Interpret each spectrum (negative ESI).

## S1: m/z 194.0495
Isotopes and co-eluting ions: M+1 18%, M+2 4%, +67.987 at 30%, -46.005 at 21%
194.0494:100[C6H12NO4S- (precursor)] 79.9574:9 106.9810:7[C2H3O3S-] 80.9652:3[HO3S-] 130.0874:2[C6H12NO2-] 54.9209:2 124.0076:2[C2H6NO3S-] 79.0897:2
Identity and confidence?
The ion is C6H12NO4S-. RT = 1.7 min Energy setting: 30.

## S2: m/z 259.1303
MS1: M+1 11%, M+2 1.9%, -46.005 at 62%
259.1299:100[C11H19N2O5- (precursor)] 130.0873:99[C6H12NO2-] 128.0354:39[C5H6NO3-] 241.1198:38[C11H17N2O4-] 215.1404:30[C10H19N2O3-] 171.1506:24[C9H19N2O-] 197.1302:18[C10H17N2O2-] 102.0558:12[C4H8NO2-] 187.0544:10 129.1032:9[C6H13N2O-]
Which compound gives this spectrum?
The ion is C11H19N2O5-. Likely class: Carboxylic acids and derivatives. RT = 1.7 min Energy setting: 30.

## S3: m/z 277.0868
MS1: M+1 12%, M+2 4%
88.0404:100[C3H6NO2-] 187.0546:78[C7H11N2O2S-] 259.0759:74[C10H15N2O4S-] 277.0855:17[C10H17N2O5S- (precursor)] 74.0248:14[C2H4NO2-] 139.0514:7[C6H7N2O2-] 141.0671:6[C6H9N2O2-] 249.0250:6 148.0434:5[C5H10NO2S-] 259.1014:4
Best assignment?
C10H17N2O5S-; most likely C10H18N2O5S as [M-H]-. No structure assigned. RT = 1.7 min Energy setting: 30.

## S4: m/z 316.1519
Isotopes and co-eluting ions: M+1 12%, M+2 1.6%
145.0619:100[C5H9N2O3-] 316.1516:72[C13H22N3O6- (precursor)] 298.1414:71[C13H20N3O5-] 128.0354:68[C5H6NO3-] 169.0985:36[C8H13N2O2-] 127.0515:29[C5H7N2O2-] 130.0872:11[C6H12NO2-] 126.0926:10[C7H12NO-] 74.0247:8[C2H4NO2-] 84.0455:8[C4H6NO-]
Which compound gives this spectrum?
C13H22N3O6-; most likely C13H23N3O6 as [M-H]-. No structure assigned. Likely class: Carboxylic acids and derivatives. RT = 1.7 min Energy setting: 30.

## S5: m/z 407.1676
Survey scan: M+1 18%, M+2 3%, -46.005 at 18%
407.1670:100[C16H27N2O10- (precursor)] 245.1143:51[C10H17N2O5-] 201.1246:27[C9H17N2O3-] 317.1352:26[C13H21N2O7-] 115.0036:25[C4H3O4-] 129.1033:23[C6H13N2O-] 130.0874:20[C6H12NO2-] 183.1140:17[C9H15N2O2-] 88.0405:12[C3H6NO2-] 71.0139:9[C3H3O2-]
Which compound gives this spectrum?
The ion is C16H27N2O10-. Likely class: Carboxylic acids and derivatives. RT = 1.7 min Energy setting: 30.

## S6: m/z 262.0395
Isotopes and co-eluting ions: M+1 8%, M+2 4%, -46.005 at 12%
74.9910:100[C2H3OS-] 262.0390:58[C9H12NO6S- (precursor)] 130.0874:26[C6H12NO2-] 124.0402:12[C6H6NO2-] 218.0495:7[C8H12NO4S-] 202.1088:4 245.0612:3 128.0355:3 226.1977:3 84.0454:3
Annotation?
The ion is C9H12NO6S-. Likely class: Carboxylic acids and derivatives. RT = 1.8 min Energy setting: 30.

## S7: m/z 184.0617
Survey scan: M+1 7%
140.0717:100[C7H10NO2-] 184.0617:75[C8H10NO4- (precursor)] 96.0457:22[C5H6NO-] 98.0611:9[C5H8NO-] 70.0297:8[C3H4NO-] 166.0519:6 83.0139:4 166.1837:3 164.0642:3 68.8835:3
Which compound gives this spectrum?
C8H10NO4-; most likely C8H11NO4 as [M-H]-. No structure assigned. RT = 1.8 min Energy setting: 30.

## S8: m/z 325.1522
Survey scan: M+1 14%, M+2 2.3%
194.0571:100[C8H8N3O3-] 325.1515:91[C14H21N4O5- (precursor)] 307.1413:82[C14H19N4O4-] 130.0872:59[C6H12NO2-] 193.0728:52[C8H9N4O2-] 122.0723:40[C6H8N3-] 74.0248:21[C2H4NO2-] 166.0624:21[C7H8N3O2-] 150.0676:16[C7H8N3O-] 61.9884:13
What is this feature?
Best ion formula, uncertain: C14H21N4O5-. Likely class: Carboxylic acids and derivatives. RT = 1.8 min Energy setting: 30.

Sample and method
Instrument: Thermo Scientific Q Exactive Plus
MassIVE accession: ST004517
